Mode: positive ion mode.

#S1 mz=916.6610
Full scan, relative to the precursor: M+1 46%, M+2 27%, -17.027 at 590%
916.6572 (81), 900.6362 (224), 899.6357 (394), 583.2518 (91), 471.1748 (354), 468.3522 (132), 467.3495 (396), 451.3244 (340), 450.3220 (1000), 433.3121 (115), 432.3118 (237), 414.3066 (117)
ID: Composition C52H90N3O10+; not identified further. This ion alone may not settle the call. RT 3.9 min. Energy setting: 20.
Fragment ions: 916.6572 = C52H90N3O10+ (precursor) | 900.6362 = C51H86N3O10+ (loss of CH4) | 899.6357 = C52H87N2O10+ (loss of NH3) | 433.3121 = C30H41O2+

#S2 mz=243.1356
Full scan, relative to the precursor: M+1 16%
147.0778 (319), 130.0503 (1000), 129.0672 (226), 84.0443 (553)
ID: Ion C11H19N2O4+, likely [M+H]+ of C11H18N2O4; structure open. Class: Carboxylic acids and derivatives. RT 4.2 min. Energy setting: 20.
Chance of each structure for C11H18N2O4 [M+H]+: 5-amino-2-(hex-2-enoylamino)-5-oxopentanoic acid, CCCC=CC(=O)NC(CCC(N)=O)C(=O)O (in silico) (0.19) | not listed (0.81)
Fragment ions: 147.0778 = C5H11N2O3+ (loss of C6H8O) | 130.0503 = C5H8NO3+ | 129.0672 = C5H9N2O2+ | 84.0443 = C4H6NO+

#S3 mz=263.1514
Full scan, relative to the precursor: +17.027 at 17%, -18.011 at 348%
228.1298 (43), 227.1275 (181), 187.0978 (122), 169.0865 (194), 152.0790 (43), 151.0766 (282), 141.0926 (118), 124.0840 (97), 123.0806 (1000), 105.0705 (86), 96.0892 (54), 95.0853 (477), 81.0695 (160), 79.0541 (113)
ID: Ion C12H23O6+, likely [M+H]+ of C12H22O6; structure open. RT 3.2 min. Energy setting: 20.
Fragment ions: 227.1275 = C12H19O4+ (loss of 2 H2O) | 187.0978 = C9H15O4+ (loss of C3H8O2) | 169.0865 = C9H13O3+ (loss of C3H10O3) | 151.0766 = C9H11O2+ | 141.0926 = C8H13O2+ | 123.0806 = C8H11O+ | 105.0705 = C8H9+ | 95.0853 = C7H11+ | 81.0695 = C6H9+ | 79.0541 = C6H7+

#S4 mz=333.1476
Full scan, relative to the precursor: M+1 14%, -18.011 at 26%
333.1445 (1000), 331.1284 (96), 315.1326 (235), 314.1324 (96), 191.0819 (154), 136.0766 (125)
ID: Not annotated. RT 4.6 min. Energy setting: 20.

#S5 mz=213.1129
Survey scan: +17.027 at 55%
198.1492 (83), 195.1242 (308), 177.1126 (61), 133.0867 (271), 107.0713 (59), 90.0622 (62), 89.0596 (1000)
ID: Composition C11H17O4+; not identified further. Possibly formed in the source. RT 3.1 min. Energy setting: 20.
Fragment ions: 133.0867 = C6H13O3+ (loss of C5H4O) | 107.0713 = C4H11O3+ | 89.0596 = C4H9O2+

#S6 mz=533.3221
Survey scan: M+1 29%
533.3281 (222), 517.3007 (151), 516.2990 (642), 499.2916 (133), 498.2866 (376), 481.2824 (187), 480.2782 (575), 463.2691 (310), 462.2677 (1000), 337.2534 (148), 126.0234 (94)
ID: Putatively Taurocholic acid (C26H45NO7S, [M+NH4]+): C1CC(C(C)CCC(O)=NCCS(=O)(=O)O)C2(C)C(O)CC3C(C(O)CC4CC(O)CCC43C)C12. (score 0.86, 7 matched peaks). RT 3.4 min. Energy setting: 20.
Fragment ions: 533.3281 = C26H49N2O7S+ (precursor) | 516.2990 = C26H46NO7S+ (loss of NH3) | 480.2782 = C26H42NO5S+ (loss of 2 H2O + NH3) | 462.2677 = C26H40NO4S+ (loss of H9NO3)

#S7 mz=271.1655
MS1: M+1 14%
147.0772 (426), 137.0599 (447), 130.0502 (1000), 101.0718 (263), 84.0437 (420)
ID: Ion C13H23N2O4+, likely [M+H]+ of C13H22N2O4; structure open. RT 3.9 min. Energy setting: 20.
Fragment ions: 147.0772 = C5H11N2O3+ | 137.0599 = C8H9O2+ | 130.0502 = C5H8NO3+ | 101.0718 = C4H9N2O+ | 84.0437 = C4H6NO+

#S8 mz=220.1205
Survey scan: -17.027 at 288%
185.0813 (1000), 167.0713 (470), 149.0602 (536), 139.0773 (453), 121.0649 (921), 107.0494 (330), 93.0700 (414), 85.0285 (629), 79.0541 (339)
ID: Ion C9H18NO5+, likely [M+NH4]+ of C9H14O5; structure open. RT 4.8 min. Energy setting: 20.
Fragment ions: 185.0813 = C9H13O4+ (loss of H2O + NH3) | 167.0713 = C9H11O3+ (loss of 2 H2O + NH3) | 149.0602 = C9H9O2+ (loss of H9NO3) | 139.0773 = C8H11O2+ (loss of CH7NO3) | 121.0649 = C8H9O+ (loss of CH9NO4) | 107.0494 = C7H7O+ | 93.0700 = C7H9+ | 85.0285 = C4H5O2+ | 79.0541 = C6H7+

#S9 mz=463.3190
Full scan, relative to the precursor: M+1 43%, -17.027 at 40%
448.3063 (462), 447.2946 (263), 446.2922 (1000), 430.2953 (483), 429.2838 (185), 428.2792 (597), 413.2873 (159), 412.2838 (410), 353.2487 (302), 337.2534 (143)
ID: Formula C24H44N2O5 ([M+Na]+), rings plus double bonds: 4. No structure assigned. RT 3.5 min. Energy setting: 20.
Fragment ions: 446.2922 = C24H41NNaO5+ (loss of NH3)

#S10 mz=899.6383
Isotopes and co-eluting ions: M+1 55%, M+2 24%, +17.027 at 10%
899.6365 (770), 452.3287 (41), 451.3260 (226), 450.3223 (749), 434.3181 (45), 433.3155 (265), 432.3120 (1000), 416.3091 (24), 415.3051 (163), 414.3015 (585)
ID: Composition C52H87N2O10+; not identified further. RT 4.2 min. Energy setting: 20.
Fragment ions: 899.6365 = C52H87N2O10+ (precursor) | 450.3223 = C26H44NO5+ | 432.3120 = C26H42NO4+ | 414.3015 = C26H40NO3+

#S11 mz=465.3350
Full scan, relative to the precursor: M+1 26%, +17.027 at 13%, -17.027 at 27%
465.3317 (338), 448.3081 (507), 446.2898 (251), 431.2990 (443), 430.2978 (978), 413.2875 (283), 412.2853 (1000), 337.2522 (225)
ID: Ion C26H45N2O5+, likely [M+NH4]+ of C26H41NO5; structure open. Class: Steroids and steroid derivatives. RT 3.2 min. Energy setting: 20.
Fragment ions: 465.3317 = C26H45N2O5+ (precursor) | 448.3081 = C26H42NO5+ (loss of NH3) | 430.2978 = C26H40NO4+ (loss of H2O + NH3) | 412.2853 = C26H38NO3+ (loss of 2 H2O + NH3)

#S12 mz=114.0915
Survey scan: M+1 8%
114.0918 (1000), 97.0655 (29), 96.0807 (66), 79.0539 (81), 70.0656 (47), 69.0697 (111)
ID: Composition C6H12NO+; not identified further. RT 3.0 min. Energy setting: 20.
Fragment ions: 114.0918 = C6H12NO+ (precursor) | 97.0655 = C6H9O+ (loss of NH3) | 96.0807 = C6H10N+ (loss of H2O) | 79.0539 = C6H7+ (loss of H2O + NH3) | 70.0656 = C4H8N+ (loss of C2H4O) | 69.0697 = C5H9+ (loss of CH3NO)

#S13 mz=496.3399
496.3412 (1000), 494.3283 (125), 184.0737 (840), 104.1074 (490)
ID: Composition C24H51NO7P+; not identified further. Class: Glycerophospholipids. RT 4.4 min. Energy setting: 20.
Fragment ions: 496.3412 = C24H51NO7P+ (precursor) | 184.0737 = C5H15NO4P+ | 104.1074 = C5H14NO+

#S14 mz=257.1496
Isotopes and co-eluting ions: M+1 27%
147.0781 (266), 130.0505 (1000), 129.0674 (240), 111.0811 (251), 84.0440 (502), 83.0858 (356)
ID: Ion C12H21N2O4+, likely [M+H]+ of C12H20N2O4; structure open. Class: Carboxylic acids and derivatives. RT 3.9 min. Energy setting: 20.
Chance of each structure for C12H20N2O4 [M+H]+: N(2)-[(2E)-3-methylhex-2-enoyl]-glutamine, CCCC(C)=CC(=O)NC(CCC(N)=O)C(=O)O (0.17) | 5-amino-2-(hept-2-enoylamino)-5-oxopentanoic acid, CCCCC=CC(=O)NC(CCC(N)=O)C(=O)O (in silico) (0.06) | not listed (0.77)
Fragment ions: 147.0781 = C5H11N2O3+ | 130.0505 = C5H8NO3+ | 129.0674 = C5H9N2O2+ | 111.0811 = C7H11O+ | 84.0440 = C4H6NO+ | 83.0858 = C6H11+

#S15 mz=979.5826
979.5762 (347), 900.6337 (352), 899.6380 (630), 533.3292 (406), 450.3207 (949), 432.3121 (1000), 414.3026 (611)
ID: No confident match or formula. RT 4.6 min. Energy setting: 20.

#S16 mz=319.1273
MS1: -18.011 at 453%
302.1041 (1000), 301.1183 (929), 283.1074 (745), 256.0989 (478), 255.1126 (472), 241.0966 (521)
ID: Ion C16H19N2O5+, likely [M+H]+ of C16H18N2O5; structure open. RT 5.1 min. Energy setting: 20.
Chance of each structure for C16H18N2O5 [M+H]+: C=CC1=C(C)C(=O)NC1(O)C=C1NC(=O)C(CCC(=O)O)=C1C (0.19) | C=CC1=C(C)C(=O)NC1=CC1(O)NC(=O)C(CCC(=O)O)=C1C (0.08) | C=CC1=C(C)C(O)(C=C2NC(=O)C(CCC(=O)O)=C2C)NC1=O (0.06) | not listed (0.67)
Fragment ions: 302.1041 = C16H16NO5+ (loss of NH3) | 301.1183 = C16H17N2O4+ (loss of H2O) | 283.1074 = C16H15N2O3+ (loss of 2 H2O) | 256.0989 = C15H14NO3+ (loss of CH5NO2) | 255.1126 = C15H15N2O2+ (loss of CH2O2 + H2O) | 241.0966 = C14H13N2O2+ (loss of C2H6O3)

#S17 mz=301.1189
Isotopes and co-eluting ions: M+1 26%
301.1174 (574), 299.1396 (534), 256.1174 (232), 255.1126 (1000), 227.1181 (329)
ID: Ion C16H17N2O4+, likely [M+H]+ of C16H16N2O4; structure open. RT 5.1 min. Energy setting: 20.
Fragment ions: 301.1174 = C16H17N2O4+ (precursor) | 255.1126 = C15H15N2O2+ (loss of CH2O2) | 227.1181 = C14H15N2O+ (loss of C2H2O3)

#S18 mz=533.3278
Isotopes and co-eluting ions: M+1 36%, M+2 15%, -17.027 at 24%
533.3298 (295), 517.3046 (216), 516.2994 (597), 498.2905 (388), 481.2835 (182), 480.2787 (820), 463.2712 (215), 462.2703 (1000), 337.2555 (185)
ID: Neutral formula C26H45NO7S ([M+NH4]+); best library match Taurocholic acid, SMILES C12CC(O)CCC1(C)C1CC(O)C3(C)C(C(C)CCC(O)=NCCS(=O)(=O)O)CCC3C1C(O)C2. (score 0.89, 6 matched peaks). RT 3.2 min. Energy setting: 20.
Fragment ions: 533.3298 = C26H49N2O7S+ (precursor) | 516.2994 = C26H46NO7S+ (loss of NH3) | 498.2905 = C26H44NO6S+ (loss of H2O + NH3) | 480.2787 = C26H42NO5S+ (loss of 2 H2O + NH3) | 462.2703 = C26H40NO4S+ (loss of H9NO3)

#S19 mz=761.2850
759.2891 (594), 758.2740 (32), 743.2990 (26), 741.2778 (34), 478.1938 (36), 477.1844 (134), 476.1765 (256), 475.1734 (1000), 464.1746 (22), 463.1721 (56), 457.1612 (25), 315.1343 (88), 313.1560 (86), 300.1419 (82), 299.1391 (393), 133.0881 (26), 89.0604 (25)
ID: No confident match or formula. RT 4.6 min. Energy setting: 20.

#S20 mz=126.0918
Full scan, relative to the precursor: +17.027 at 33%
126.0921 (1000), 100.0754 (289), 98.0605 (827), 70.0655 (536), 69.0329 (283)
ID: Composition C7H12NO+; not identified further. Possibly formed in the source. RT 3.4 min. Energy setting: 20.
Fragment ions: 126.0921 = C7H12NO+ (precursor) | 100.0754 = C5H10NO+ (loss of C2H2) | 98.0605 = C5H8NO+ (loss of C2H4) | 70.0655 = C4H8N+ (loss of C3H4O) | 69.0329 = C4H5O+ (loss of C3H7N)

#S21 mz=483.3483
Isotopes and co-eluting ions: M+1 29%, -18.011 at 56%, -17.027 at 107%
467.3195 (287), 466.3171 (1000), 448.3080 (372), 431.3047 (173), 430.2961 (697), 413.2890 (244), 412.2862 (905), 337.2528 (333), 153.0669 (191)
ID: glycocholic acid, CC(CCC(=O)NCC(=O)O)C1CCC2C3C(O)CC4CC(O)CCC4(C)C3CC(O)C12C or a close isomer (C26H43NO6, [M+NH4]+). Class: Steroids and steroid derivatives. RT 4.5 min. Energy setting: 20.
Chance of each structure for C26H43NO6 [M+NH4]+: glycocholic acid, CC(CCC(=O)NCC(=O)O)C1CCC2C3C(O)CC4CC(O)CCC4(C)C3CC(O)C12C (0.18) | CC(CCC(=O)NCC(=O)O)C1CCC2C3(O)CCC4CC(O)CCC4(C)C3CC(O)C12C (0.15) | glycohyocholic acid, CC(CCC(=O)NCC(=O)O)C1CCC2C3C(O)C(O)C4CC(O)CCC4(C)C3CCC12C (0.13) | CC(CCC(=O)NCC(=O)O)C1CCC2C3CC(O)C4CC(O)CCC4(C)C3CC(O)C12C (0.12) | not listed (0.42)
Fragment ions: 466.3171 = C26H44NO6+ (loss of NH3) | 448.3080 = C26H42NO5+ (loss of H2O + NH3) | 430.2961 = C26H40NO4+ (loss of 2 H2O + NH3) | 412.2862 = C26H38NO3+ (loss of H9NO3) | 153.0669 = C7H9N2O2+

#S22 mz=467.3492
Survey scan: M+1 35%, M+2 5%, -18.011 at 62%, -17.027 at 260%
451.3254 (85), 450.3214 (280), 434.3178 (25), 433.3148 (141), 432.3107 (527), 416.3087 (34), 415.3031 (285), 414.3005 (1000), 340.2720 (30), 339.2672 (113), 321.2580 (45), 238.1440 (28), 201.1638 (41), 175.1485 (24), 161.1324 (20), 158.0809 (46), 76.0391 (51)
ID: Formula C26H43NO5, ion [M+NH4]+. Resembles Glycoursodeoxycholic acid (CC(CCC(=O)NCC(=O)O)C1CCC2C3C(O)CC4CC(O)CCC4(C)C3CCC12C) but not peak for peak; possibly an isomer. (Lipids and lipid-like molecules > Steroids and steroid derivatives). RT 5.2 min. Energy setting: 20.
Fragment ions: 450.3214 = C26H44NO5+ (loss of NH3) | 432.3107 = C26H42NO4+ (loss of H2O + NH3) | 414.3005 = C26H40NO3+ (loss of 2 H2O + NH3) | 321.2580 = C24H33+ | 201.1638 = C15H21+ | 175.1485 = C13H19+ | 161.1324 = C12H17+ | 158.0809 = C7H12NO3+ | 76.0391 = C2H6NO2+

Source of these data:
Organism: Homo sapiens
Acquired on: Bruker Impact II QqTOF
Material: serum
Method: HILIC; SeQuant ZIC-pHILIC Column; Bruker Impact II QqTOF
Clinical group: decompensated NAFLD-related cirrhosis
Sample metadata: chromatography: HILIC; SeQuant ZIC-pHILIC Column
Project: Cirrhosis-related metabolomics study
Accession: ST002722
